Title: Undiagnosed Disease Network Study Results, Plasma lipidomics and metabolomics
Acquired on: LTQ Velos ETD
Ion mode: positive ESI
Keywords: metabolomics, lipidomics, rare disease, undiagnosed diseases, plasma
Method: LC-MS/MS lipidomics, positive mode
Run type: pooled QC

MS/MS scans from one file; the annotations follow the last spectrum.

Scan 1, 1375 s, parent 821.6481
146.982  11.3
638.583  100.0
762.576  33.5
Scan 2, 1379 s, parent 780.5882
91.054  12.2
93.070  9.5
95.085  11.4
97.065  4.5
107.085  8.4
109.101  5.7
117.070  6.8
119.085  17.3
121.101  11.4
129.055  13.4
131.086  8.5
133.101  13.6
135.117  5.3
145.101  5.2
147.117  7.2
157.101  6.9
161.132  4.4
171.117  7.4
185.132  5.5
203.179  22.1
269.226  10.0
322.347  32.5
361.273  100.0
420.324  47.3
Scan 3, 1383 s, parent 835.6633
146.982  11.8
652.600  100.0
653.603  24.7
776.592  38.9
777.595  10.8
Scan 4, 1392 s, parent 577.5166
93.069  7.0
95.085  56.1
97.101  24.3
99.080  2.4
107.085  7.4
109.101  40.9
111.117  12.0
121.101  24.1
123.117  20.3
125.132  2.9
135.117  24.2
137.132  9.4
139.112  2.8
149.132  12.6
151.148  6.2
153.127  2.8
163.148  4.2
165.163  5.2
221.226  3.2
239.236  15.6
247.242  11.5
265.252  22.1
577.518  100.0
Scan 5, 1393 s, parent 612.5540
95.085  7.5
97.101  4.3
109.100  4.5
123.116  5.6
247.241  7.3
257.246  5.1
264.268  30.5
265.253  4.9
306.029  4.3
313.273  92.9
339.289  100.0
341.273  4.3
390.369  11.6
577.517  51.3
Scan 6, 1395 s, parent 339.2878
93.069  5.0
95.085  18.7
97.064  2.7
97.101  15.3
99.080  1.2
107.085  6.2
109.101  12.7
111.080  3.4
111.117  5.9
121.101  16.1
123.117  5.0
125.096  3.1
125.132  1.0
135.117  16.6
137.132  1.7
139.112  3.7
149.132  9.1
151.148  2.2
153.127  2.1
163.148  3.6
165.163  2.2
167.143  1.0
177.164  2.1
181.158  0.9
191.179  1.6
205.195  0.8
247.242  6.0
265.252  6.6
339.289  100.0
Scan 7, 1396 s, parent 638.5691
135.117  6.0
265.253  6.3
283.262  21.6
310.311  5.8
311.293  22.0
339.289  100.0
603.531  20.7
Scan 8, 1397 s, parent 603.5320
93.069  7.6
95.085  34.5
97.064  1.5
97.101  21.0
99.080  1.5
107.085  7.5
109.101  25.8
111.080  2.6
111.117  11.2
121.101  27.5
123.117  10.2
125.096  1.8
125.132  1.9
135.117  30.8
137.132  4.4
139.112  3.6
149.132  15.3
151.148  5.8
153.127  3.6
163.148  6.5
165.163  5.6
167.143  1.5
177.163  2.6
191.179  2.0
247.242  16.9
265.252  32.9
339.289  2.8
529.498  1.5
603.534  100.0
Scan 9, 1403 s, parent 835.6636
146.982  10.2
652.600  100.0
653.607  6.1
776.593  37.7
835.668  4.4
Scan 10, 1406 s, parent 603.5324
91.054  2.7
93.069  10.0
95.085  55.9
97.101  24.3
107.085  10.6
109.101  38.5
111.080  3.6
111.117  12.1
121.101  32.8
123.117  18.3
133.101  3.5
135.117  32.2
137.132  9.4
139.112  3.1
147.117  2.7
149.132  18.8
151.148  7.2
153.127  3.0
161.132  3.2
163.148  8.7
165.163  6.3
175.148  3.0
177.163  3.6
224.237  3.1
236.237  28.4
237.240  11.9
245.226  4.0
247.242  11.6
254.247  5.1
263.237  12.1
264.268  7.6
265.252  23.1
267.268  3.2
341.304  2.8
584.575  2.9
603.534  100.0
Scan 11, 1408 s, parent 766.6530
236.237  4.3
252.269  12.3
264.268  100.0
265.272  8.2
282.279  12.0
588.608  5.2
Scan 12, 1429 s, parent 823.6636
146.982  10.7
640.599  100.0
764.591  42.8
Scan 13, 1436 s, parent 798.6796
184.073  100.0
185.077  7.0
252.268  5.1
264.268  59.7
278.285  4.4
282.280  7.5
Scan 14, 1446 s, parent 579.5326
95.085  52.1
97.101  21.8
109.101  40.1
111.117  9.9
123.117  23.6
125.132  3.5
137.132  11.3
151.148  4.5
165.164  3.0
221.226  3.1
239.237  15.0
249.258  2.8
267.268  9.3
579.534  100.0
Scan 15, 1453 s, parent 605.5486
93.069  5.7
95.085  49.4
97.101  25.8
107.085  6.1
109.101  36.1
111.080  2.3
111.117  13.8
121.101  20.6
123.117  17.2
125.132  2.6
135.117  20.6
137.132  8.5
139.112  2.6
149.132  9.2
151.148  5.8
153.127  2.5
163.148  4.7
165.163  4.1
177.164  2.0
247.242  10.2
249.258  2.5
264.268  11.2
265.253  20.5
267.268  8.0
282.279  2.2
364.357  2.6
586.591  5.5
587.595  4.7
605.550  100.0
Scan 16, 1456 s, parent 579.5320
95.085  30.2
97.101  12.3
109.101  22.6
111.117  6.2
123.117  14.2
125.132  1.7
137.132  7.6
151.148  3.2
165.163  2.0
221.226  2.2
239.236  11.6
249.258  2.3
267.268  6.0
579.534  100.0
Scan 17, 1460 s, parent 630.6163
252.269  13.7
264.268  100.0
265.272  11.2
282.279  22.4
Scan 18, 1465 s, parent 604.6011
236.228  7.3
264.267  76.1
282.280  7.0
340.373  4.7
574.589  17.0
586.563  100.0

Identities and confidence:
1 (821.6481): Likely formula C46H91N2O6P ([M+Na]+, ion C46H91N2NaO6P+). Likely class: Sphingolipids.
Fragment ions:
  762.576 = C43H82NNaO6P+ loss of C3H9N
  146.982 = C2H5NaO4P+
2 (780.5882): Composition C45H83NO7P+; not identified further. Likely class: Glycerophospholipids.
Fragment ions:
  361.273 = C23H37O3+
  322.347 = C22H44N+
  269.226 = C20H29+
  203.179 = C15H23+
  185.132 = C14H17+
  171.117 = C13H15+
  161.132 = C12H17+
  157.101 = C12H13+
  147.117 = C11H15+
  145.101 = C11H13+
  135.117 = C10H15+
  133.101 = C10H13+
  131.086 = C10H11+
  129.055 = C6H9O3+
  121.101 = C9H13+
  119.085 = C9H11+
  117.070 = C9H9+
  109.101 = C8H13+
  107.085 = C8H11+
  97.065 = C6H9O+
  95.085 = C7H11+
  93.070 = C7H9+
  91.054 = C7H7+
3 (835.6633): Lipid SM 42:2;O2 (C47H93N2O6P, [M+Na]+); chains and positions are not fixed.
Fragment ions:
  776.592 = C44H84NNaO6P+ loss of C3H9N
  146.982 = C2H5NaO4P+
4 (577.5166): Composition C37H69O4+; not identified further. Likely class: Glycerolipids.
Fragment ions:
  577.518 = C37H69O4+ precursor
  265.252 = C18H33O+
  247.242 = C18H31+
  239.236 = C16H31O+
  221.226 = C16H29+
  165.163 = C12H21+
  163.148 = C12H19+
  153.127 = C10H17O+
  151.148 = C11H19+
  149.132 = C11H17+
  139.112 = C9H15O+
  137.132 = C10H17+
  135.117 = C10H15+
  125.132 = C9H17+
  123.117 = C9H15+
  121.101 = C9H13+
  111.117 = C8H15+
  109.101 = C8H13+
  107.085 = C8H11+
  99.080 = C6H11O+
  97.101 = C7H13+
  95.085 = C7H11+
  93.069 = C7H9+
5 (612.5540): Composition C37H74NO5+; not identified further. Likely class: Glycerolipids.
Fragment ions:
  577.517 = C37H69O4+ loss of H2O + NH3
  339.289 = C21H39O3+
  313.273 = C19H37O3+
  265.253 = C18H33O+
  264.268 = C18H34N+
  257.246 = C16H33O2+
  247.241 = C18H31+
  123.116 = C9H15+
  109.100 = C8H13+
  97.101 = C7H13+
  95.085 = C7H11+
6 (339.2878): Composition C21H39O3+; not identified further. May be an in-source fragment.
Fragment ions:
  339.289 = C21H39O3+ precursor
  265.252 = C18H33O+ loss of C3H6O2
  247.242 = C18H31+ loss of C3H8O3
  205.195 = C15H25+ loss of C6H14O3
  191.179 = C14H23+ loss of C7H16O3
  181.158 = C12H21O+ loss of C9H18O2
  177.164 = C13H21+ loss of C8H18O3
  167.143 = C11H19O+ loss of C10H20O2
  165.163 = C12H21+ loss of C9H18O3
  163.148 = C12H19+ loss of C9H20O3
  153.127 = C10H17O+ loss of C11H22O2
  151.148 = C11H19+ loss of C10H20O3
  149.132 = C11H17+ loss of C10H22O3
  139.112 = C9H15O+
  137.132 = C10H17+
  135.117 = C10H15+
  125.132 = C9H17+
  125.096 = C8H13O+
  123.117 = C9H15+
  121.101 = C9H13+
  111.117 = C8H15+
  111.080 = C7H11O+
  109.101 = C8H13+
  107.085 = C8H11+
  99.080 = C6H11O+
  97.101 = C7H13+
  97.064 = C6H9O+
  95.085 = C7H11+
  93.069 = C7H9+
7 (638.5691): Fragments are those of a diacylglycerol. Mass fits DG 18:1_18:1, C39H72O5, as [M+NH4]+.
Fragment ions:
  603.531 = C39H71O4+ loss of H2O + NH3
  339.289 = C21H39O3+
  311.293 = C20H39O2+
  310.311 = C20H40NO+
  283.262 = C18H35O2+
  265.253 = C18H33O+
  135.117 = C10H15+
8 (603.5320): Composition C39H71O4+; not identified further. Likely class: Glycerolipids.
Fragment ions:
  603.534 = C39H71O4+ precursor
  529.498 = C36H65O2+ loss of C3H6O2
  339.289 = C21H39O3+
  265.252 = C18H33O+
  247.242 = C18H31+
  191.179 = C14H23+
  177.163 = C13H21+
  167.143 = C11H19O+
  165.163 = C12H21+
  163.148 = C12H19+
  153.127 = C10H17O+
  151.148 = C11H19+
  149.132 = C11H17+
  139.112 = C9H15O+
  137.132 = C10H17+
  135.117 = C10H15+
  125.132 = C9H17+
  125.096 = C8H13O+
  123.117 = C9H15+
  121.101 = C9H13+
  111.117 = C8H15+
  111.080 = C7H11O+
  109.101 = C8H13+
  107.085 = C8H11+
  99.080 = C6H11O+
  97.101 = C7H13+
  97.064 = C6H9O+
  95.085 = C7H11+
  93.069 = C7H9+
9 (835.6636): Lipid SM 42:2;O2 (C47H93N2O6P, [M+Na]+); chains and positions are not fixed.
Fragment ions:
  835.668 = C47H93N2NaO6P+ precursor
  776.593 = C44H84NNaO6P+ loss of C3H9N
  146.982 = C2H5NaO4P+
10 (603.5324): Composition C39H71O4+; not identified further. Likely class: Glycerolipids.
Fragment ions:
  603.534 = C39H71O4+ precursor
  341.304 = C21H41O3+
  267.268 = C18H35O+
  265.252 = C18H33O+
  263.237 = C18H31O+
  247.242 = C18H31+
  245.226 = C18H29+
  177.163 = C13H21+
  175.148 = C13H19+
  165.163 = C12H21+
  163.148 = C12H19+
  161.132 = C12H17+
  153.127 = C10H17O+
  151.148 = C11H19+
  149.132 = C11H17+
  147.117 = C11H15+
  139.112 = C9H15O+
  137.132 = C10H17+
  135.117 = C10H15+
  133.101 = C10H13+
  123.117 = C9H15+
  121.101 = C9H13+
  111.117 = C8H15+
  111.080 = C7H11O+
  109.101 = C8H13+
  107.085 = C8H11+
  97.101 = C7H13+
  95.085 = C7H11+
  93.069 = C7H9+
  91.054 = C7H7+
11 (766.6530): Likely formula C46H89NO8 ([M+H-H2O]+, ion C46H88NO7+). Likely class: Sphingolipids.
Fragment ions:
  588.608 = C40H78NO+ loss of C6H10O6
  282.279 = C18H36NO+
  264.268 = C18H34N+
  252.269 = C17H34N+
  236.237 = C16H30N+
12 (823.6636): Likely formula C46H93N2O6P ([M+Na]+, ion C46H93N2NaO6P+). Likely class: Sphingolipids.
Fragment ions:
  764.591 = C43H84NNaO6P+ loss of C3H9N
  146.982 = C2H5NaO4P+
13 (798.6796): Lipid: HexCer 18:1;O2/23:0 (C47H91NO8, [M+H]+).
Fragment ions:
  264.268 = C18H34N+
  252.268 = C17H34N+
14 (579.5326): Composition C37H71O4+; not identified further. Likely class: Glycerolipids.
Fragment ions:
  579.534 = C37H71O4+ precursor
  267.268 = C18H35O+
  249.258 = C18H33+
  239.237 = C16H31O+
  221.226 = C16H29+
  165.164 = C12H21+
  151.148 = C11H19+
  137.132 = C10H17+
  125.132 = C9H17+
  123.117 = C9H15+
  111.117 = C8H15+
  109.101 = C8H13+
  97.101 = C7H13+
  95.085 = C7H11+
15 (605.5486): Likely formula C39H74O5 ([M+H-H2O]+, ion C39H73O4+). Likely class: Glycerolipids.
Fragment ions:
  605.550 = C39H73O4+ precursor
  267.268 = C18H35O+
  265.253 = C18H33O+
  249.258 = C18H33+
  247.242 = C18H31+
  177.164 = C13H21+
  165.163 = C12H21+
  163.148 = C12H19+
  153.127 = C10H17O+
  151.148 = C11H19+
  149.132 = C11H17+
  139.112 = C9H15O+
  137.132 = C10H17+
  135.117 = C10H15+
  125.132 = C9H17+
  123.117 = C9H15+
  121.101 = C9H13+
  111.117 = C8H15+
  111.080 = C7H11O+
  109.101 = C8H13+
  107.085 = C8H11+
  97.101 = C7H13+
  95.085 = C7H11+
  93.069 = C7H9+
16 (579.5320): Composition C37H71O4+; not identified further. Likely class: Glycerolipids.
Fragment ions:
  579.534 = C37H71O4+ precursor
  267.268 = C18H35O+
  249.258 = C18H33+
  239.236 = C16H31O+
  221.226 = C16H29+
  165.163 = C12H21+
  151.148 = C11H19+
  137.132 = C10H17+
  125.132 = C9H17+
  123.117 = C9H15+
  111.117 = C8H15+
  109.101 = C8H13+
  97.101 = C7H13+
  95.085 = C7H11+
17 (630.6163): [M+H-H2O]+ of Cer 18:1;O2/24:1, C42H81NO3 (rule-based lipid annotation).
Fragment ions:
  282.279 = C18H36NO+
  264.268 = C18H34N+
  252.269 = C17H34N+
18 (604.6011): Fragments are those of a ceramide. Mass fits Cer 18:1;O2/22:0, C40H79NO3, as [M+H-H2O]+.
Fragment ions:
  574.589 = C39H76NO+ loss of CH2O
  282.280 = C18H36NO+
  264.267 = C18H34N+
